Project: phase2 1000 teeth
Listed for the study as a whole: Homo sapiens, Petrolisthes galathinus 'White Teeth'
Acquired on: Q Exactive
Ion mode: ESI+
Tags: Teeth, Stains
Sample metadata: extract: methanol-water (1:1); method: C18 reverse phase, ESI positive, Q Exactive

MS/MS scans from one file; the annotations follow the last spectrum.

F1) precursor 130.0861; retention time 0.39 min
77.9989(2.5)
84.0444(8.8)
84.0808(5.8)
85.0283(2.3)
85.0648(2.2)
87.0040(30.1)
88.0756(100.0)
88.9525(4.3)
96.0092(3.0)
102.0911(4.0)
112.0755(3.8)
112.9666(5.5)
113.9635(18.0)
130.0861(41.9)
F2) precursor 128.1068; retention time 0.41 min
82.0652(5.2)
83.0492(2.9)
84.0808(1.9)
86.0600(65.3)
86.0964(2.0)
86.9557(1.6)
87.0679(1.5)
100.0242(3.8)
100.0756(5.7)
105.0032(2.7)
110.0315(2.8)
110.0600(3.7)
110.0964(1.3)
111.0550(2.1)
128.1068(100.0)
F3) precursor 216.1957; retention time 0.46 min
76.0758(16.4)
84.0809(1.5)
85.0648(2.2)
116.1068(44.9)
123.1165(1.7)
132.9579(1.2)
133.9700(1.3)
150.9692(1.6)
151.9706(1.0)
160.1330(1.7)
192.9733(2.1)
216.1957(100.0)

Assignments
F1 (130.0861): Ion C6H12NO2+, likely [M+H]+ of C6H11NO2; structure open. Estimated probability 0.93.
Peak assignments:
- 84.0444: C4H6NO+ (C2H6O lost)
- 84.0808: C5H10N+ (CH2O2 lost)
- 88.0756: C4H10NO+ (C2H2O lost)
- 130.0861: precursor
Structure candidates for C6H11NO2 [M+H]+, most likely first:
- 4-Acetamidobutanal, CC(=O)NCCCC=O, p=0.10
- CC(=O)N1CCOCC1, p=0.10
- something else, p=0.80
F2 (128.1068): Ion formula C7H14NO+; adduct and structure open.
Peak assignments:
- 82.0652: C5H8N+ (C2H6O lost)
- 83.0492: C5H7O+ (C2H7N lost)
- 86.0600: C4H8NO+ (C3H6 lost)
- 100.0756: C5H10NO+ (C2H4 lost)
- 128.1068: precursor
F3 (216.1957): Ion C12H26NO2+, likely [M+H]+ of C12H25NO2; structure open. Estimated probability 0.98.
Peak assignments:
- 76.0758: C3H10NO+
- 85.0648: C5H9O+
- 116.1068: C6H14NO+
- 216.1957: precursor
Structure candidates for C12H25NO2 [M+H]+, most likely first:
- 1-(2-hydroxypropyl)-2,2,6,6-tetramethylpiperidin-4-ol, CC(O)CN1C(C)(C)CC(O)CC1(C)C, p=0.30
- 1-(3-hydroxypropyl)-2,2,6,6-tetramethylpiperidin-4-ol, CC1(C)CC(O)CC(C)(C)N1CCCO (in silico), p=0.08
- 1-(2-methoxyethyl)-2,2,6,6-tetramethylpiperidin-4-ol, COCCN1C(C)(C)CC(O)CC1(C)C, p=0.04
- something else, p=0.58
